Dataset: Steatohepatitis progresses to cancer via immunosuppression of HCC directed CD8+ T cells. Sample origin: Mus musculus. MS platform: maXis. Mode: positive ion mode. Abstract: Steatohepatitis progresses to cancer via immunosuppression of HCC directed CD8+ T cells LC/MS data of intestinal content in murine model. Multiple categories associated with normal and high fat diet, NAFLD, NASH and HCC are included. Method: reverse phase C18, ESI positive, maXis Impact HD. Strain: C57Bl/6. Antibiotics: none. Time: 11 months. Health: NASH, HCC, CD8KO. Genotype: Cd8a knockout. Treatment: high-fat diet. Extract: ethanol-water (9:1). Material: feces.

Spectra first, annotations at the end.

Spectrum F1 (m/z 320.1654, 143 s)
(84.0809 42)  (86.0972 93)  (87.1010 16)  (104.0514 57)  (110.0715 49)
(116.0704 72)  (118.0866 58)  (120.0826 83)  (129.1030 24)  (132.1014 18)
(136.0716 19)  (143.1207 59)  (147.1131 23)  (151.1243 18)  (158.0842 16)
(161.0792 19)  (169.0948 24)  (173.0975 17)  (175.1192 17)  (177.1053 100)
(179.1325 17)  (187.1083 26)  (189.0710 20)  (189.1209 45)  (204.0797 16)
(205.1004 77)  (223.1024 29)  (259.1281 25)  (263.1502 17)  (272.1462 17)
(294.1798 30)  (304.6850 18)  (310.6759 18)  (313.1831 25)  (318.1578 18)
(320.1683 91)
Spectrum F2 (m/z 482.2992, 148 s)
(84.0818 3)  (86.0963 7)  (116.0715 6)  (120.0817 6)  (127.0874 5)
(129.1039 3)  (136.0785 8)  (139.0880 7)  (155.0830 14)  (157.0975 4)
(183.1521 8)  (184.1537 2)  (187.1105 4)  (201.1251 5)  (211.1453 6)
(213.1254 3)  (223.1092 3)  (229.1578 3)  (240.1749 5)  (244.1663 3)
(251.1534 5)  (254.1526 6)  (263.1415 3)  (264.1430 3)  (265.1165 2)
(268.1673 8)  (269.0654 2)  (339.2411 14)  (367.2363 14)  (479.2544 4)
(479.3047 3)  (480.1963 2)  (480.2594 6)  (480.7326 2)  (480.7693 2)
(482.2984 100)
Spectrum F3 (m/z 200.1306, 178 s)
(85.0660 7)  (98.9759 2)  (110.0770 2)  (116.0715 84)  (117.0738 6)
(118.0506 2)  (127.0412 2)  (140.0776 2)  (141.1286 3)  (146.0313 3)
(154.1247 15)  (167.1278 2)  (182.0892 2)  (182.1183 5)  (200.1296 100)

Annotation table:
F1 (320.1654): Likely formula C13H25N3O4S ([M+H]+, ion C13H26N3O4S+).
Fragment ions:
- m/z 320.1683 C13H26N3O4S+ (precursor)
- m/z 272.1462 C12H22N3O2S+ (CH4O2 lost)
- m/z 223.1024 C9H19O4S+ (C4H7N3 lost)
- m/z 204.0797 C7H14N3O2S+
- m/z 189.0710 C7H13N2O2S+
- m/z 187.1083 C8H15N2O3+
- m/z 173.0975 C12H13O+
- m/z 151.1243 C9H15N2+
- m/z 147.1131 C6H15N2O2+
- m/z 136.0716 C3H10N3O3+
- m/z 132.1014 C6H14NO2+
- m/z 129.1030 C6H13N2O+
- m/z 120.0826 C8H10N+
- m/z 118.0866 C5H12NO2+
- m/z 116.0704 C5H10NO2+
- m/z 110.0715 C5H8N3+
- m/z 104.0514 C7H6N+
- m/z 86.0972 C5H12N+
- m/z 84.0809 C5H10N+
F2 (482.2992): Likely formula C23H39N5O6 ([M+H]+, ion C23H40N5O6+). Class: Polypeptides.
Fragment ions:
- m/z 482.2984 C23H40N5O6+ (precursor)
- m/z 367.2363 C18H31N4O4+
- m/z 268.1673 C13H22N3O3+
- m/z 265.1165 C8H17N4O6+
- m/z 264.1430 C11H22NO6+
- m/z 244.1663 C11H22N3O3+
- m/z 240.1749 C17H22N+
- m/z 223.1092 C11H15N2O3+
- m/z 213.1254 C10H17N2O3+
- m/z 211.1453 C11H19N2O2+
- m/z 201.1251 C9H17N2O3+
- m/z 187.1105 C8H15N2O3+
- m/z 183.1521 C10H19N2O+
- m/z 157.0975 C7H13N2O2+
- m/z 155.0830 C7H11N2O2+
- m/z 139.0880 C7H11N2O+
- m/z 129.1039 C6H13N2O+
- m/z 127.0874 C6H11N2O+
- m/z 120.0817 C8H10N+
- m/z 116.0715 C5H10NO2+
- m/z 86.0963 C5H12N+
- m/z 84.0818 C5H10N+
F3 (200.1306): Likely formula C10H17NO3 ([M+H]+, ion C10H18NO3+). Class: Carboxylic acids and derivatives.
Possible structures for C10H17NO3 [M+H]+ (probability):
- 1-(2-methylbutanoyl)pyrrolidine-2-carboxylic acid, CCC(C)C(=O)N1CCCC1C(=O)O (0.14)
- 1-(3-methylbutanoyl)pyrrolidine-2-carboxylic acid, CC(C)CC(=O)N1CCCC1C(=O)O (0.14)
- 1-(2,2-dimethylpropanoyl)pyrrolidine-2-carboxylic acid, CC(C)(C)C(=O)N1CCCC1C(=O)O (0.04)
- 1-pentanoylpyrrolidine-2-carboxylic acid, CCCCC(=O)N1CCCC1C(=O)O (in silico) (0.03)
- not listed (0.65)
Fragment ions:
- m/z 200.1296 C10H18NO3+ (precursor)
- m/z 182.1183 C10H16NO2+ (H2O lost)
- m/z 154.1247 C9H16NO+ (CH2O2 lost)
- m/z 116.0715 C5H10NO2+ (C5H8O lost)
- m/z 85.0660 C5H9O+
